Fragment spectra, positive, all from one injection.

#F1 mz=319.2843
strong (>30%): 89.0599 151.0968 [C6H15O4+]
medium (5-30%): 85.1015 [C6H13+] 133.0863 95.0859
weak (<5%): 107.0704 [C4H11O3+] 100.0758 81.0703 135.1171 121.1015 109.1015 203.1434 97.1015 [C7H13+] 301.2526 119.0856 83.0859 123.1168 101.0794
Tentative: Triethylene Glycol Monododecyl Ether (C18H38O4, [M+H]+), CCCCCCCCCCCCOCCOCCOCCO, or a close isomer. Branching and double-bond position are not determined by this spectrum. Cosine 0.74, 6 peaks. It comes off at 670 s.

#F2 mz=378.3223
strong (>30%): 117.0548 [C5H9O3+] 151.0969 [C6H15O4+] 179.0917 [C7H15O5+] 89.0599
medium (5-30%): 85.1015 [C6H13+] 98.0003 133.0863 333.3021 87.0443 [C4H7O2+] 161.0810 [C7H13O4+] 107.0702 [C4H11O3+] 346.2461 119.0705 [C5H11O3+]
weak (<5%): 147.0652 361.2943 103.0389 337.2581 109.1015
C20H44NO5+; most likely C20H40O5 as [M+NH4]+. No structure assigned. (p = 0.93). It comes off at 680 s.

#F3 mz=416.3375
strong (>30%): 319.2845 [C18H39O4+] 89.0599 151.0968 [C6H15O4+] 133.0862
medium (5-30%): 85.1014 [C6H13+] 107.0704 [C4H11O3+]
weak (<5%): 257.2472 [C16H33O2+] 119.0858 [C9H11+] 95.0857 [C7H11+] 97.1013 317.2471 109.1015 335.2596 123.1167 81.0702 83.0857 353.2688 384.2535
Ion formula C23H46NO5+; adduct and structure open. (p = 0.97). It comes off at 671 s.

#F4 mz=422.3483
strong (>30%): 89.0599 195.1230 [C8H19O5+] 133.0861 377.3268 [C21H45O5+]
medium (5-30%): 85.1014 [C6H13+] 117.0550 [C5H9O3+] 223.1181 [C9H19O6+] 177.1126 151.0970 [C6H15O4+] 107.0708 [C4H11O3+] 205.1075 [C9H17O5+]
weak (<5%): 83.0860 [C6H11+] 271.2638 [C17H35O2+] 109.1007 [C8H13+] 97.1016 149.0236 87.0443 99.1170
C22H48NO6+; most likely C22H44O6 as [M+NH4]+. No structure assigned. Likely class: Carboxylic acids and derivatives. (p = 0.93). It comes off at 679 s.
Structure candidates for C22H44O6 [M+NH4]+, most likely first: CCCCCCCCCCCCCOCCOCCOCCOCCOC=O (in silico) 12%; not listed 88%

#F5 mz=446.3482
strong (>30%): 111.0443 [C6H7O2+] 161.0812 [C7H13O4+] 143.0706 [C7H11O3+] 115.0756 [C6H11O2+] 129.0549 [C6H9O3+]
medium (5-30%): 229.1805 [C13H25O3+] 101.0600 [C5H9O2+] 83.0495 [C5H7O+] 95.0858 [C7H11+] 97.0652 [C6H9O+] 347.2931 81.0702 [C6H9+] 109.1017 [C8H13+] 269.2480 [C17H33O2+] 121.1012 [C9H13+] 237.2217 [C16H29O+] 135.1170 [C10H15+] 83.0859 [C6H11+]
C24H48NO6+; most likely C24H44O6 as [M+NH4]+. No structure assigned. Likely class: Fatty Acyls. (p = 0.98). It comes off at 683 s.

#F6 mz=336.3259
strong (>30%): 95.0856 [C7H11+] 319.2996 [C22H39O+] 81.0701 [C6H9+] 109.1013 [C8H13+] 83.0858 [C6H11+] 97.1013 [C7H13+] 301.2886 [C22H37+] 123.1170 [C9H15+] 336.3266 [C22H42NO+ precursor]
medium (5-30%): 121.1014 [C9H13+] 135.1169 [C10H15+] 133.1013 [C10H13+] 119.0857 [C9H11+] 93.0700 [C7H9+] 107.0857 [C8H11+] 149.1326 [C11H17+] 147.1170 [C11H15+] 161.1323 [C12H17+]
C22H42NO+; most likely C22H41NO as [M+H]+. No structure assigned. (p = 0.95). It comes off at 708 s.

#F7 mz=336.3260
strong (>30%): 95.0857 [C7H11+] 81.0701 [C6H9+] 319.2999 [C22H39O+] 336.3282 [C22H42NO+ precursor] 109.1013 [C8H13+] 83.0857 [C6H11+] 97.1014 [C7H13+] 301.2890 [C22H37+] 121.1014 [C9H13+] 135.1170 [C10H15+]
medium (5-30%): 133.1014 [C10H13+] 123.1169 [C9H15+] 161.1330 [C12H17+] 107.0856 [C8H11+] 147.1169 [C11H15+] 111.1172 [C8H15+] 100.0755 [C5H10NO+] 93.0697 [C7H9+]
Ion formula C22H42NO+; adduct and structure open. (p = 0.99). It comes off at 713 s.

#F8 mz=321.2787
strong (>30%): 321.2789 [C21H37O2+ precursor] 121.1013 [C9H13+] 149.0964 [C10H13O+] 289.2521 [C20H33O+] 107.0856 [C8H11+]
medium (5-30%): 83.0857 [C6H11+] 135.1171 [C10H15+] 149.1326 [C11H17+] 85.1014 [C6H13+] 163.1484 [C12H19+] 261.2581 [C19H33+] 205.1591 [C14H21O+] 163.1123 [C11H15O+] 123.1170 [C9H15+] 97.1014 [C7H13+] 177.1637 [C13H21+] 109.1013 [C8H13+] 205.1953 [C15H25+]
Ion formula C21H37O2+; adduct and structure open. (p = 1.00). It comes off at 693 s.

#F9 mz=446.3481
strong (>30%): 203.1282 [C10H19O4+] 125.0964 [C8H13O+] 189.1124 [C9H17O4+] 217.1440 [C11H21O4+] 97.1013 [C7H13+] 121.1012 [C9H13+] 135.1169 [C10H15+] 231.1590 [C12H23O4+] 83.0859 [C6H11+] 95.0856 [C7H11+] 139.1120 [C9H15O+] 107.0857 [C8H11+]
medium (5-30%): 93.0701 [C7H9+] 81.0703 [C6H9+] 305.2482 111.0807 [C7H11O+] 109.1013 [C8H13+] 100.0759
Ion formula C24H48NO6+; adduct and structure open. (p = 1.00). It comes off at 677 s.

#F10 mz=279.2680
strong (>30%): 279.2680 [C19H35O+ precursor]
medium (5-30%): 139.1119 [C9H15O+] 237.2219 [C16H29O+] 167.1434 [C11H19O+] 195.1748 [C13H23O+] 125.0964 [C8H13O+] 153.1277 [C10H17O+] 223.2065 [C15H27O+] 181.1591 [C12H21O+] 209.1906 [C14H25O+] 111.0805 [C7H11O+]
weak (<5%): 109.1015 [C8H13+] 85.1014 [C6H13+] 121.1013 [C9H13+] 149.0234 95.0856 [C7H11+] 107.0858 [C8H11+] 97.0648 [C6H9O+]
Ion formula C19H35O+; adduct and structure open. (p = 0.98). It comes off at 691 s.

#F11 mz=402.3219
strong (>30%): 339.2538 [C20H35O4+] 321.2427 [C20H33O3+]
medium (5-30%): 303.2316 [C20H31O2+] 293.2476 [C19H33O2+] 111.0442 [C6H7O2+] 95.0857 [C7H11+] 265.2527 [C18H33O+] 353.2693 [C21H37O4+] 81.0702 [C6H9+] 109.1015 [C8H13+] 121.1015 [C9H13+] 275.2367 [C19H31O+] 83.0859 [C6H11+] 135.1171 [C10H15+] 149.1328 [C11H17+] 285.2213 [C20H29O+] 97.1015 [C7H13+] 107.0859 [C8H11+]
Ion formula C22H44NO5+; adduct and structure open. (p = 1.00). It comes off at 669 s.

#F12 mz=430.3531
strong (>30%): 367.2849 [C22H39O4+] 349.2744 [C22H37O3+] 331.2635 [C22H35O2+] 321.2796 [C21H37O2+]
medium (5-30%): 95.0857 [C7H11+] 111.0443 [C6H7O2+] 81.0703 [C6H9+] 109.1014 [C8H13+] 293.2841 [C20H37O+] 381.3014 [C23H41O4+] 83.0859 [C6H11+] 123.1172 [C9H15+] 121.1016 [C9H13+] 97.1013 [C7H13+] 107.0860 [C8H11+] 303.2678 [C21H35O+] 133.1016 [C10H13+] 149.1329 [C11H17+]
Ion formula C24H48NO5+; adduct and structure open. (p = 1.00). It comes off at 688 s.

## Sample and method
Source given for the study: environmental samples
Acquired on: Q-Exactive
Preparation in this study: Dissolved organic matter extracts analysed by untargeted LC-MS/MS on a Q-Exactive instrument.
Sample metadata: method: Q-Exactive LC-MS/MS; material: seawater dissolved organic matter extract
Study: DOM Scripps Pier - 02162016
